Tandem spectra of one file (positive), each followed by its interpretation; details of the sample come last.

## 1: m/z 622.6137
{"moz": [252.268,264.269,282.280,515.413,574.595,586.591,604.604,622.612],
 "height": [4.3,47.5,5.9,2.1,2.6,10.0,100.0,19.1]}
Fragments are those of a ceramide. Mass fits Cer 18:1;O2/22:0, C40H79NO3, as [M+H]+. Retention time: 8.5 min.
Peak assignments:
- 252.268 = C17H34N+
- 264.269 = C18H34N+
- 282.280 = C18H36NO+
- 586.591 = C40H76NO+ loss of 2 H2O
- 604.604 = C40H78NO2+ loss of H2O
- 622.612 = C40H80NO3+ precursor

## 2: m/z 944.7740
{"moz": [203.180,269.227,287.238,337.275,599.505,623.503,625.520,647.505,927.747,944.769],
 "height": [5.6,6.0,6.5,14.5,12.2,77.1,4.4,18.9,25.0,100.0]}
[M+NH4]+ of TG 58:10, C61H98O6 (rule-based lipid annotation). Retention time: 10.0 min.
Peak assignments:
- 203.180 = C15H23+
- 269.227 = C20H29+
- 287.238 = C20H31O+
- 337.275 = C21H37O3+
- 599.505 = C39H67O4+
- 623.503 = C41H67O4+
- 625.520 = C41H69O4+
- 647.505 = C43H67O4+
- 927.747 = C61H99O6+ loss of NH3
- 944.769 = C61H102NO6+ precursor

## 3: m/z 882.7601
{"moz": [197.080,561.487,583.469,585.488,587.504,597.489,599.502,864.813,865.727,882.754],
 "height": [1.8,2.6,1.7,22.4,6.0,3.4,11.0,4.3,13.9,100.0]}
Level 3: TG 53:6 | C56H96O6 | [M+NH4]+. Retention time: 10.0 min.
Peak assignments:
- 197.080 = C10H13O4+
- 561.487 = C36H65O4+
- 583.469 = C38H63O4+
- 585.488 = C38H65O4+
- 587.504 = C38H67O4+
- 597.489 = C39H65O4+
- 599.502 = C39H67O4+
- 865.727 = C56H97O6+ loss of NH3
- 882.754 = C56H100NO6+ precursor

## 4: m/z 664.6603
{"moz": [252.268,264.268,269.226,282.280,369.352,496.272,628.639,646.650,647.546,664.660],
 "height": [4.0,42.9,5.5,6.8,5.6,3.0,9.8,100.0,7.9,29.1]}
Level 3: Cer 18:1;O2/25:0 | C43H85NO3 | [M+H]+. Retention time: 9.2 min.
Peak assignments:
- 252.268 = C17H34N+
- 264.268 = C18H34N+
- 269.226 = C20H29+
- 282.280 = C18H36NO+
- 628.639 = C43H82NO+ loss of 2 H2O
- 646.650 = C43H84NO2+ loss of H2O
- 664.660 = C43H86NO3+ precursor

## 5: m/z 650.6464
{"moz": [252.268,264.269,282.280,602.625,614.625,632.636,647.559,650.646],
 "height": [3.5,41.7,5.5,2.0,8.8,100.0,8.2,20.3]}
Head-group and chain ions give ceramide: Cer 18:1;O2/24:0, C42H83NO3, [M+H]+. Retention time: 8.9 min.
Peak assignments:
- 264.269 = C18H34N+
- 282.280 = C18H36NO+
- 614.625 = C42H80NO+ loss of 2 H2O
- 632.636 = C42H82NO2+ loss of H2O
- 650.646 = C42H84NO3+ precursor

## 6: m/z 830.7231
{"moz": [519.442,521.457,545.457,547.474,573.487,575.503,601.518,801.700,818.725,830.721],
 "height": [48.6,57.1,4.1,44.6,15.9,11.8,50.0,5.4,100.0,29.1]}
Composition C52H96NO6+; not identified further. Likely class: Glycerolipids. Confidence 0.98. Retention time: 9.9 min.
Peak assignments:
- 519.442 = C33H59O4+
- 521.457 = C33H61O4+
- 545.457 = C35H61O4+
- 547.474 = C35H63O4+
- 573.487 = C37H65O4+
- 575.503 = C37H67O4+
- 601.518 = C39H69O4+
- 801.700 = C51H93O6+ loss of CH3N
- 830.721 = C52H96NO6+ precursor

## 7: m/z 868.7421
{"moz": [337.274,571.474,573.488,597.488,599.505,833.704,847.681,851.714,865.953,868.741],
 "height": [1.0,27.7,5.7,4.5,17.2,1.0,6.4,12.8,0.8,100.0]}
Level 3: TG 52:6 | C55H94O6 | [M+NH4]+. Retention time: 9.8 min.
Peak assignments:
- 571.474 = C37H63O4+
- 573.488 = C37H65O4+
- 597.488 = C39H65O4+
- 599.505 = C39H67O4+
- 851.714 = C55H95O6+ loss of NH3
- 868.741 = C55H98NO6+ precursor

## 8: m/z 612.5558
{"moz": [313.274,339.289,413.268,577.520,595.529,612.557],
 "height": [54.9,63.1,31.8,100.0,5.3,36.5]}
Head-group and chain ions give diacylglycerol: DG 16:0_18:1, C37H70O5, [M+NH4]+. Retention time: 8.0 min.
Peak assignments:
- 313.274 = C19H37O3+
- 339.289 = C21H39O3+
- 577.520 = C37H69O4+ loss of H2O + NH3
- 595.529 = C37H71O5+ loss of NH3
- 612.557 = C37H74NO5+ precursor

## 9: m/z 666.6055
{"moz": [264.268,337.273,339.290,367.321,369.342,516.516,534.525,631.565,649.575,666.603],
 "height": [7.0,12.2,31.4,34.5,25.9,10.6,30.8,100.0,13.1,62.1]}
Composition C41H80NO5+; not identified further. Confidence 1.00. Retention time: 8.6 min.
Peak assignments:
- 264.268 = C18H34N+
- 337.273 = C21H37O3+
- 339.290 = C21H39O3+
- 367.321 = C23H43O3+
- 516.516 = C35H66NO+
- 534.525 = C35H68NO2+
- 631.565 = C41H75O4+ loss of H2O + NH3
- 649.575 = C41H77O5+ loss of NH3
- 666.603 = C41H80NO5+ precursor

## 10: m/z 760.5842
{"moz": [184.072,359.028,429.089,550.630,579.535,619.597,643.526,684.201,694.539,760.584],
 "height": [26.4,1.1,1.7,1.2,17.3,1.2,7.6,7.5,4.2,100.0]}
PC 34:1, C42H82NO8P, [M+H]+; phosphatidylcholine by its class-specific fragments. Retention time: 8.1 min.
Peak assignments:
- 184.072 = C5H15NO4P+
- 550.630 = C38H80N+
- 579.535 = C37H71O4+
- 694.539 = C37H77NO8P+ loss of C5H6
- 760.584 = C42H83NO8P+ precursor

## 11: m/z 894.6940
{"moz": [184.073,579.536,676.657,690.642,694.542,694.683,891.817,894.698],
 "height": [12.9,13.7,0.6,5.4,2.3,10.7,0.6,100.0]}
Level 3: PC 44:4 | C52H96NO8P | [M+H]+. Retention time: 8.7 min.
Peak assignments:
- 184.073 = C5H15NO4P+
- 579.536 = C37H71O4+
- 690.642 = C44H84NO4+
- 694.542 = C37H77NO8P+
- 694.683 = C48H88NO+
- 894.698 = C52H97NO8P+ precursor

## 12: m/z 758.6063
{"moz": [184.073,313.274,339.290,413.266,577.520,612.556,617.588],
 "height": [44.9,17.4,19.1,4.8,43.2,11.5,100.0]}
Composition C43H85NO7P+; not identified further. Likely class: Glycerophospholipids. Confidence 0.95. Retention time: 8.0 min.
Peak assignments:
- 184.073 = C5H15NO4P+
- 313.274 = C19H37O3+
- 339.290 = C21H39O3+
- 577.520 = C37H69O4+
- 617.588 = C41H77O3+

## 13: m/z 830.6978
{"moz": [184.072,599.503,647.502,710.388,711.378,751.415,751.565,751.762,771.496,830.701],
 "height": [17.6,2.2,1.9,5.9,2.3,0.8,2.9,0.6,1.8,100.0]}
[M+H]+ of PC O-40:1, C48H96NO7P (rule-based lipid annotation). Retention time: 9.0 min.
Peak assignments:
- 184.072 = C5H15NO4P+
- 647.502 = C36H72O7P+
- 830.701 = C48H97NO7P+ precursor

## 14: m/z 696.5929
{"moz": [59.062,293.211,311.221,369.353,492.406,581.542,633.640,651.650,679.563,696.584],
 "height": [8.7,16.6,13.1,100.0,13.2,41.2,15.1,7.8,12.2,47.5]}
Composition C45H78NO4+; not identified further. Confidence 0.96. Retention time: 8.9 min.
Peak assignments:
- 293.211 = C18H29O3+
- 311.221 = C18H31O4+
- 369.353 = C27H45+
- 492.406 = C30H54NO4+
- 679.563 = C45H75O4+ loss of NH3

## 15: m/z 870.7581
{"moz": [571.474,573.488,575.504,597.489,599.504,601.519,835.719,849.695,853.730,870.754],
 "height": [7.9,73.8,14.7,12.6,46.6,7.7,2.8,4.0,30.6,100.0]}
[M+NH4]+ of TG 52:5, C55H96O6 (rule-based lipid annotation). Retention time: 10.0 min.
Peak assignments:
- 571.474 = C37H63O4+
- 573.488 = C37H65O4+
- 575.504 = C37H67O4+
- 597.489 = C39H65O4+
- 599.504 = C39H67O4+
- 601.519 = C39H69O4+
- 853.730 = C55H97O6+ loss of NH3
- 870.754 = C55H100NO6+ precursor

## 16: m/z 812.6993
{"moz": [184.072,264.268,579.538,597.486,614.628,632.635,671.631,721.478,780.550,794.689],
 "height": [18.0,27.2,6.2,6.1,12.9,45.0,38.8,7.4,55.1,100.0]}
C48H94NO8+; most likely C48H93NO8 as [M+H]+. No structure assigned. Likely class: Sphingolipids. Confidence 0.96. Retention time: 8.5 min.
Peak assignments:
- 184.072 = C9H12O4+•
- 264.268 = C18H34N+
- 579.538 = C37H71O4+
- 614.628 = C42H80NO+
- 632.635 = C42H82NO2+
- 671.631 = C45H83O3+
- 794.689 = C48H92NO7+ loss of H2O

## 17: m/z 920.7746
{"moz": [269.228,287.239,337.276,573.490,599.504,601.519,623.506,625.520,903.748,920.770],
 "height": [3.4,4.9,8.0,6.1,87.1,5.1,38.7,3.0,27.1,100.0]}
Lipid: TG 56:8 (C59H98O6, [M+NH4]+). Retention time: 10.1 min.
Peak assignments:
- 287.239 = C20H31O+
- 337.276 = C21H37O3+
- 573.490 = C37H65O4+
- 599.504 = C39H67O4+
- 601.519 = C39H69O4+
- 623.506 = C41H67O4+
- 903.748 = C59H99O6+ loss of NH3
- 920.770 = C59H102NO6+ precursor

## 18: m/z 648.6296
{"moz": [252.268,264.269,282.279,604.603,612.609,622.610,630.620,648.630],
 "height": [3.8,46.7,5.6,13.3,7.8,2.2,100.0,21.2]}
Fragments are those of a ceramide. Mass fits Cer 18:1;O2/24:1, C42H81NO3, as [M+H]+. Retention time: 8.5 min.
Peak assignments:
- 264.269 = C18H34N+
- 282.279 = C18H36NO+
- 604.603 = C40H78NO2+ loss of C2H4O
- 612.609 = C42H78NO+ loss of 2 H2O
- 630.620 = C42H80NO2+ loss of H2O
- 648.630 = C42H82NO3+ precursor

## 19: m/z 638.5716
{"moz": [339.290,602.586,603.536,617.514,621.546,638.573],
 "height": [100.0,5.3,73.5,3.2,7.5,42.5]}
Fragments are those of a diacylglycerol. Mass fits DG 18:1_18:1, C39H72O5, as [M+NH4]+. Retention time: 8.1 min.
Peak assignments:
- 339.290 = C21H39O3+
- 603.536 = C39H71O4+ loss of H2O + NH3
- 621.546 = C39H73O5+ loss of NH3
- 638.573 = C39H76NO5+ precursor

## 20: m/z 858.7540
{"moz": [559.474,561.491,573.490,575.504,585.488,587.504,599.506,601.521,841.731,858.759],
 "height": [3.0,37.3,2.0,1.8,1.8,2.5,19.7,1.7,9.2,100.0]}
triacylglycerol; TG 51:4; C54H96O6; [M+NH4]+. Retention time: 10.1 min.
Peak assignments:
- 559.474 = C36H63O4+
- 561.491 = C36H65O4+
- 573.490 = C37H65O4+
- 575.504 = C37H67O4+
- 585.488 = C38H65O4+
- 587.504 = C38H67O4+
- 599.506 = C39H67O4+
- 601.521 = C39H69O4+
- 841.731 = C54H97O6+ loss of NH3
- 858.759 = C54H100NO6+ precursor

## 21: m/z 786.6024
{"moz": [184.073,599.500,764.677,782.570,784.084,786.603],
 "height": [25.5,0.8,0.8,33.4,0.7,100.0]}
phosphatidylcholine; PC 36:2; C44H84NO8P; [M+H]+. Retention time: 9.6 min.
Peak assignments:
- 184.073 = C5H15NO4P+
- 786.603 = C44H85NO8P+ precursor

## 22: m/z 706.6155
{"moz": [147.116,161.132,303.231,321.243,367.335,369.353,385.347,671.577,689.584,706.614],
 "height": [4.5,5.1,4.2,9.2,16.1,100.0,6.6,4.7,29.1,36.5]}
Lipid CE 20:4;O (C47H76O3, [M+NH4]+); chains and positions are not fixed. Confidence 0.97. Retention time: 9.8 min.
Peak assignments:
- 147.116 = C11H15+
- 161.132 = C12H17+
- 303.231 = C20H31O2+
- 321.243 = C20H33O3+
- 367.335 = C27H43+
- 369.353 = C27H45+
- 385.347 = C27H45O+
- 671.577 = C47H75O2+ loss of H2O + NH3
- 689.584 = C47H77O3+ loss of NH3
- 706.614 = C47H80NO3+ precursor

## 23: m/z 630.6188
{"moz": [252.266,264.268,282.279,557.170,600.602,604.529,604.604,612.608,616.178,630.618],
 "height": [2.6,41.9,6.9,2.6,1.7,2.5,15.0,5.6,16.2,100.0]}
Composition C42H80NO2+; not identified further. Likely class: Sphingolipids. Confidence 1.00. Retention time: 8.5 min.
Peak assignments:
- 264.268 = C18H34N+
- 282.279 = C18H36NO+
- 604.604 = C40H78NO2+ loss of C2H2
- 612.608 = C42H78NO+ loss of H2O
- 630.618 = C42H80NO2+ precursor

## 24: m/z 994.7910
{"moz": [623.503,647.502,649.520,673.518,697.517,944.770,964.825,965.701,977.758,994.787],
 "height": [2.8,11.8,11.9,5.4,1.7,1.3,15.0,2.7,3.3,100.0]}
Level 3: TG 62:13 | C65H100O6 | [M+NH4]+. Retention time: 10.0 min.
Peak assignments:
- 623.503 = C41H67O4+
- 647.502 = C43H67O4+
- 649.520 = C43H69O4+
- 673.518 = C45H69O4+
- 697.517 = C47H69O4+
- 944.770 = C61H102NO6+ loss of C4H2
- 977.758 = C65H101O6+ loss of NH3
- 994.787 = C65H104NO6+ precursor

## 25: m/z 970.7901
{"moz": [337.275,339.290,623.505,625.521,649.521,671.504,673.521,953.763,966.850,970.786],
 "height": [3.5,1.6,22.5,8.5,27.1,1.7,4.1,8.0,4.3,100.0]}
[M+NH4]+ of TG 60:11, C63H100O6 (rule-based lipid annotation). Retention time: 10.1 min.
Peak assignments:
- 337.275 = C21H37O3+
- 339.290 = C21H39O3+
- 623.505 = C41H67O4+
- 625.521 = C41H69O4+
- 649.521 = C43H69O4+
- 671.504 = C45H67O4+
- 673.521 = C45H69O4+
- 953.763 = C63H101O6+ loss of NH3
- 970.786 = C63H104NO6+ precursor

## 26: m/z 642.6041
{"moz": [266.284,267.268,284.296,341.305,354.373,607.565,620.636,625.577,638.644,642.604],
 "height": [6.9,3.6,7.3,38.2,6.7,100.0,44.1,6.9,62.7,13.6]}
Head-group and chain ions give diacylglycerol: DG 18:0_18:0, C39H76O5, [M+NH4]+. Retention time: 8.9 min.
Peak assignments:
- 266.284 = C18H36N+
- 284.296 = C18H38NO+
- 341.305 = C21H41O3+
- 354.373 = C23H48NO+
- 607.565 = C39H75O4+ loss of H2O + NH3
- 625.577 = C39H77O5+ loss of NH3
- 642.604 = C39H80NO5+ precursor

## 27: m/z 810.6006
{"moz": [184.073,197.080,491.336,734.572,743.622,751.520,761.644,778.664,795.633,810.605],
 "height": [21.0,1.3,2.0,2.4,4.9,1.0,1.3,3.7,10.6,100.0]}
PC 38:4, C46H84NO8P, [M+H]+; phosphatidylcholine by its class-specific fragments. Retention time: 9.6 min.
Peak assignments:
- 184.073 = C5H15NO4P+
- 197.080 = C10H13O4+
- 734.572 = C40H81NO8P+ loss of C6H4
- 810.605 = C46H85NO8P+ precursor

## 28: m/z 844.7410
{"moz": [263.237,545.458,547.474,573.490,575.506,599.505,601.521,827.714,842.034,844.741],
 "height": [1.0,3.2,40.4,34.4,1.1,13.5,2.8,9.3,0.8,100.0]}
[M+NH4]+ of TG 50:4, C53H94O6 (rule-based lipid annotation). Retention time: 10.0 min.
Peak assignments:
- 545.458 = C35H61O4+
- 547.474 = C35H63O4+
- 573.490 = C37H65O4+
- 599.505 = C39H67O4+
- 601.521 = C39H69O4+
- 827.714 = C53H95O6+ loss of NH3
- 844.741 = C53H98NO6+ precursor

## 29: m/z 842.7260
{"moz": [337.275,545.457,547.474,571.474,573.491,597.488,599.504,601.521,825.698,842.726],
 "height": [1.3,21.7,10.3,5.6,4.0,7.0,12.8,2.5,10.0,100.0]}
Lipid: TG 50:5 (C53H92O6, [M+NH4]+). Retention time: 9.8 min.
Peak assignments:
- 337.275 = C21H37O3+
- 545.457 = C35H61O4+
- 547.474 = C35H63O4+
- 571.474 = C37H63O4+
- 573.491 = C37H65O4+
- 597.488 = C39H65O4+
- 599.504 = C39H67O4+
- 601.521 = C39H69O4+
- 825.698 = C53H93O6+ loss of NH3
- 842.726 = C53H96NO6+ precursor

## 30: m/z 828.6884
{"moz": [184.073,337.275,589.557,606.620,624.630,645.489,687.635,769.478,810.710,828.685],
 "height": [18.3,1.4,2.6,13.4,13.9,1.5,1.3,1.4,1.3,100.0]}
Lipid: PC O-40:2 (C48H94NO7P, [M+H]+). Retention time: 8.7 min.
Peak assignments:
- 184.073 = C5H15NO4P+
- 337.275 = C21H37O3+
- 589.557 = C39H73O3+
- 606.620 = C40H80NO2+
- 624.630 = C40H82NO3+
- 645.489 = C36H70O7P+
- 828.685 = C48H95NO7P+ precursor

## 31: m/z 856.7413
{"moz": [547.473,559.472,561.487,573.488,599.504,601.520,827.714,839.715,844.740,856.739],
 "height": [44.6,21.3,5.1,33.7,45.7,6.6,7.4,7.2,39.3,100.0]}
Composition C54H98NO6+; not identified further. Likely class: Glycerolipids. Confidence 0.99. Retention time: 10.0 min.
Peak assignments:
- 547.473 = C35H63O4+
- 559.472 = C36H63O4+
- 561.487 = C36H65O4+
- 573.488 = C37H65O4+
- 599.504 = C39H67O4+
- 601.520 = C39H69O4+
- 827.714 = C53H95O6+ loss of CH3N
- 839.715 = C54H95O6+ loss of NH3
- 856.739 = C54H98NO6+ precursor

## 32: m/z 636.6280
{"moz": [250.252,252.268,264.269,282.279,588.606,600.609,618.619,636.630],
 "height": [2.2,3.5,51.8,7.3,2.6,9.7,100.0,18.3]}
Head-group and chain ions give ceramide: Cer 18:1;O2/23:0, C41H81NO3, [M+H]+. Double-bond positions are not determined. Retention time: 8.7 min.
Peak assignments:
- 264.269 = C18H34N+
- 282.279 = C18H36NO+
- 600.609 = C41H78NO+ loss of 2 H2O
- 618.619 = C41H80NO2+ loss of H2O
- 636.630 = C41H82NO3+ precursor

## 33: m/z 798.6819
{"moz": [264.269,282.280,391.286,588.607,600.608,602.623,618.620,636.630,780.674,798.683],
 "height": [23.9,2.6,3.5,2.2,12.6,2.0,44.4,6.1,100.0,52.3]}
Composition C47H92NO8+; not identified further. Confidence 1.00. Retention time: 8.2 min.
Peak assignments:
- 264.269 = C18H34N+
- 600.608 = C41H78NO+
- 618.620 = C41H80NO2+
- 636.630 = C41H82NO3+
- 780.674 = C47H90NO7+ loss of H2O
- 798.683 = C47H92NO8+ precursor

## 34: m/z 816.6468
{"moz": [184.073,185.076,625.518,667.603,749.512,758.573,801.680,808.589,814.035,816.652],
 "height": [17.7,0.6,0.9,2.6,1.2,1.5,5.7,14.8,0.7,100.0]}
Fragments are those of a phosphatidylcholine. Mass fits PC 38:1, C46H90NO8P, as [M+H]+. Retention time: 8.0 min.
Peak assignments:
- 184.073 = C5H15NO4P+
- 625.518 = C34H74O7P+
- 667.603 = C45H79O3+
- 758.573 = C42H81NO8P+ loss of C4H10
- 816.652 = C46H91NO8P+ precursor

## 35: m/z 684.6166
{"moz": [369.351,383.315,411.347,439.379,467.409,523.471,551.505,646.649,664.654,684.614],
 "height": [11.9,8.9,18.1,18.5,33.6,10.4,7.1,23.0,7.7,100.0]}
[M+NH4]+ of TG 38:0, C41H78O6 (rule-based lipid annotation). Retention time: 9.2 min.
Peak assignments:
- 369.351 = C27H45+
- 383.315 = C23H43O4+
- 411.347 = C25H47O4+
- 439.379 = C27H51O4+
- 467.409 = C29H55O4+
- 523.471 = C33H63O4+
- 551.505 = C35H67O4+
- 684.614 = C41H82NO6+ precursor

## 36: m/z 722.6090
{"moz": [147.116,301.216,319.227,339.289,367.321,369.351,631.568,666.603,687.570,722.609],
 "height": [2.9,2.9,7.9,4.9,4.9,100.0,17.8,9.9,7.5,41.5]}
Lipid CE 20:4;O2 (C47H76O4, [M+NH4]+); chains and positions are not fixed. Confidence 0.90. Retention time: 8.6 min.
Peak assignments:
- 319.227 = C20H31O3+
- 339.289 = C21H39O3+
- 367.321 = C23H43O3+
- 369.351 = C27H45+
- 631.568 = C41H75O4+ loss of C6H5N
- 687.570 = C47H75O3+ loss of H2O + NH3
- 722.609 = C47H80NO4+ precursor

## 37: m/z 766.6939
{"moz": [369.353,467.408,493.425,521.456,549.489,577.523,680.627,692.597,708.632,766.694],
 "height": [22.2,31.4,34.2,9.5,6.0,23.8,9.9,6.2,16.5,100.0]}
[M+NH4]+ of TG 44:1, C47H88O6 (rule-based lipid annotation). Retention time: 9.9 min.
Peak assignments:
- 369.353 = C27H45+
- 467.408 = C29H55O4+
- 493.425 = C31H57O4+
- 521.456 = C33H61O4+
- 549.489 = C35H65O4+
- 577.523 = C37H69O4+
- 692.597 = C43H80O6+•
- 766.694 = C47H92NO6+ precursor

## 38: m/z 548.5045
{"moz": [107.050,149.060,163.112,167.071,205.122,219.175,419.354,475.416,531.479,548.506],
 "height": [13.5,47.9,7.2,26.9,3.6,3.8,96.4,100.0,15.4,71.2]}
Composition C35H66NO3+; not identified further. Likely class: Fatty Acyls. Confidence 1.00. Retention time: 8.2 min.
Peak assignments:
- 107.050 = C7H7O+
- 149.060 = C9H9O2+
- 163.112 = C11H15O+
- 167.071 = C9H11O3+
- 419.354 = C27H47O3+
- 475.416 = C31H55O3+ loss of C4H11N
- 531.479 = C35H63O3+ loss of NH3
- 548.506 = C35H66NO3+ precursor

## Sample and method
Organism: Mus musculus
Study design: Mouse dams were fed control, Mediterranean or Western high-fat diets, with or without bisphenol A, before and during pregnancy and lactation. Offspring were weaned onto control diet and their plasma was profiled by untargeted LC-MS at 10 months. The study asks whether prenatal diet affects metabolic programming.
Sample metadata: material: plasma; time: 10 months; treatment: maternal Mediterranean high-fat diet, no BPA
Dataset: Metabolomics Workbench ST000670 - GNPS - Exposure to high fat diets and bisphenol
